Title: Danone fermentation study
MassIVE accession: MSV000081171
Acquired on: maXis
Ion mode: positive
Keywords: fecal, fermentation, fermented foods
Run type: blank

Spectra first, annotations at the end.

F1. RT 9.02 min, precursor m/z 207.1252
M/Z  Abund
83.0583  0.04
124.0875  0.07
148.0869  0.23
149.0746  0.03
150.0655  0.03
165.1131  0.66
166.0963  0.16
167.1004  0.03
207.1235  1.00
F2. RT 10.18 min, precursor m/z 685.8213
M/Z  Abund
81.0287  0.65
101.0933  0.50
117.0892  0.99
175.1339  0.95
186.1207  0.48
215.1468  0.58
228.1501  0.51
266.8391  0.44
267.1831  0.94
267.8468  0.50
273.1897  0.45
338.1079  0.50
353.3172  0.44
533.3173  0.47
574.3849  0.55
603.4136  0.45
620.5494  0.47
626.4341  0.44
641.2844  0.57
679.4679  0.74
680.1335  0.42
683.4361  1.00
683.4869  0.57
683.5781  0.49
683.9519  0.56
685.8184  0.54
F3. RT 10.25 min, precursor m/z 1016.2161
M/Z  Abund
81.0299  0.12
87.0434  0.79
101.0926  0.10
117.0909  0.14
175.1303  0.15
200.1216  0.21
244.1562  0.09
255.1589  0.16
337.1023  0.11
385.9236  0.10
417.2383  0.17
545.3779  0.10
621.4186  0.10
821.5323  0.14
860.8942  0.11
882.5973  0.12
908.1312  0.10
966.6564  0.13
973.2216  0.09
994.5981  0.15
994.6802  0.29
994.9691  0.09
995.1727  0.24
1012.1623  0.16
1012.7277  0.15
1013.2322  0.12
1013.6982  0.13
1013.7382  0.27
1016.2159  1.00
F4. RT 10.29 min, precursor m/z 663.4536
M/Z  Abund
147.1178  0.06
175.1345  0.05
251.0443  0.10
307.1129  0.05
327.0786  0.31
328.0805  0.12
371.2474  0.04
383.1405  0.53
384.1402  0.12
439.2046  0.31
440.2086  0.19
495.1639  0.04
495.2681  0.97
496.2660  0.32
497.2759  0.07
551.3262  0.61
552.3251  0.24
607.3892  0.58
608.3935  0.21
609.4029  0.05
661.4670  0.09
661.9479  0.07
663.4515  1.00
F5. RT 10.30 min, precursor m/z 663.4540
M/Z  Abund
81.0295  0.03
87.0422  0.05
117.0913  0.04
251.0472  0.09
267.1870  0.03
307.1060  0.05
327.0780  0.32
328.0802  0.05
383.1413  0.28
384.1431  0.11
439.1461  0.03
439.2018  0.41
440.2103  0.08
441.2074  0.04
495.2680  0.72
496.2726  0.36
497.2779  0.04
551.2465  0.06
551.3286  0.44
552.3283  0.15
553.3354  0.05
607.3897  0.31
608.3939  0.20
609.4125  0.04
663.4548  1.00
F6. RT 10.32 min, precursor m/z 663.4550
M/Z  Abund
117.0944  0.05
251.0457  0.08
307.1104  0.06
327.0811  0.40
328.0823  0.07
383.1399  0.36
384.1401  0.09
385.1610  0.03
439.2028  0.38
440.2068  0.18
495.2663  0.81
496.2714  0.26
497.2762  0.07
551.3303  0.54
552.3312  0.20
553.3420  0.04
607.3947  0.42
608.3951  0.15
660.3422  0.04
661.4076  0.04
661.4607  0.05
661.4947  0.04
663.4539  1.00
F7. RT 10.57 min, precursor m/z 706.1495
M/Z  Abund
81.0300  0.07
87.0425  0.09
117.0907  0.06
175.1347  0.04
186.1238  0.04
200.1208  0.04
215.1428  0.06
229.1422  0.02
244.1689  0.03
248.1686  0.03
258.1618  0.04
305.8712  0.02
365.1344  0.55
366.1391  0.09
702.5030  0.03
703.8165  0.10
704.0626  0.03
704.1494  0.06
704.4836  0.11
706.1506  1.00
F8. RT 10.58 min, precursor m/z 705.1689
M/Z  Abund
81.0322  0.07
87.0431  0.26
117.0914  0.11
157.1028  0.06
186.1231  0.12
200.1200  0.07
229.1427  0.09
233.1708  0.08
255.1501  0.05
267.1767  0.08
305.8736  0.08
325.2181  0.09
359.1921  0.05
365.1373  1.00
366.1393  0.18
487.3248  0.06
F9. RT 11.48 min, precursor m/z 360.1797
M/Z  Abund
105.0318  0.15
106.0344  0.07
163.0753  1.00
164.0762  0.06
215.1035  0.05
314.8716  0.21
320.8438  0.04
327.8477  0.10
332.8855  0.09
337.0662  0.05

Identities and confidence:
F1 (207.1252): C10H15N4O+; most likely C10H14N4O as [M+H]+. No structure assigned.
Peak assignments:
  m/z 207.1235 C10H15N4O+ (precursor)
  m/z 166.0963 C8H12N3O+ (loss of C2H3N)
  m/z 165.1131 C8H13N4+ (loss of C2H2O)
  m/z 150.0655 C7H8N3O+ (loss of C3H7N)
  m/z 148.0869 C8H10N3+ (loss of C2H5NO)
  m/z 124.0875 C6H10N3+ (loss of C4H5NO)
F2 (685.8213): Not annotated.
F3 (1016.2161): No confident match or formula.
F4 (663.4536): [M+H]+, C42H63O4P, CC(C)(C)c1ccc(OP(=O)(Oc2ccc(C(C)(C)C)cc2C(C)(C)C)Oc2ccc(C(C)(C)C)cc2C(C)(C)C)c(C(C)(C)C)c1, Tris(2,4-di-tert-butylphenyl)phosphate [level 2]. (Organic phosphoric acids and derivatives).
Peak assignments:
  m/z 663.4515 C42H64O4P+ (precursor)
  m/z 609.4029 C38H58O4P+ (loss of C4H6)
  m/z 607.3892 C38H56O4P+ (loss of C4H8)
  m/z 551.3262 C34H48O4P+
  m/z 495.2681 C30H40O4P+
  m/z 440.2086 C26H33O4P+•
  m/z 439.2046 C26H32O4P+
  m/z 383.1405 C22H24O4P+
F5 (663.4540): [M+H]+ of Tris(2,4-di-tert-butylphenyl)phosphate (C42H63O4P); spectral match. CC(C)(C)c1ccc(OP(=O)(Oc2ccc(C(C)(C)C)cc2C(C)(C)C)Oc2ccc(C(C)(C)C)cc2C(C)(C)C)c(C(C)(C)C)c1. Class: Organic phosphoric acids and derivatives.
Peak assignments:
  m/z 663.4548 C42H64O4P+ (precursor)
  m/z 607.3897 C38H56O4P+ (loss of C4H8)
  m/z 551.3286 C34H48O4P+
  m/z 496.2726 C30H41O4P+•
  m/z 495.2680 C30H40O4P+
  m/z 440.2103 C26H33O4P+•
  m/z 439.2018 C26H32O4P+
  m/z 383.1413 C22H24O4P+
  m/z 327.0780 C18H16O4P+
F6 (663.4550): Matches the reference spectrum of Tris(2,4-di-tert-butylphenyl)phosphate. Formula C42H63O4P, ion [M+H]+, structure c1c(C(C)(C)C)ccc(OP(=O)(Oc2ccc(C(C)(C)C)cc2C(C)(C)C)Oc2ccc(C(C)(C)C)cc2C(C)(C)C)c1C(C)(C)C. Belongs to Organic acids and derivatives > Organic phosphoric acids and derivatives.
Peak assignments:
  m/z 663.4539 C42H64O4P+ (precursor)
  m/z 551.3303 C34H48O4P+
  m/z 495.2663 C30H40O4P+
  m/z 439.2028 C26H32O4P+
  m/z 383.1399 C22H24O4P+
F7 (706.1495): C25H29FN5O18+ fits the precursor and fragments; [M+H]+ of C25H28FN5O18. Structure not assigned.
Peak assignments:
  m/z 706.1506 C25H29FN5O18+ (precursor)
  m/z 258.1618 C12H21FN3O2+
  m/z 244.1689 C16H22NO+
  m/z 229.1422 C12H21O4+
  m/z 186.1238 C8H16N3O2+
  m/z 175.1347 C7H16FN4+
  m/z 117.0907 C6H13O2+
F8 (705.1689): C27H31F2N4O16+ fits the precursor and fragments; [M+H]+ of C27H30F2N4O16. Structure not assigned.
Peak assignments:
  m/z 229.1427 C12H21O4+
  m/z 186.1231 C8H16N3O2+
  m/z 157.1028 C9H14FO+
  m/z 117.0914 C6H13O2+
  m/z 87.0431 C4H7O2+
F9 (360.1797): Composition C20H26NO5+; not identified further.
Peak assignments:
  m/z 163.0753 C10H11O2+
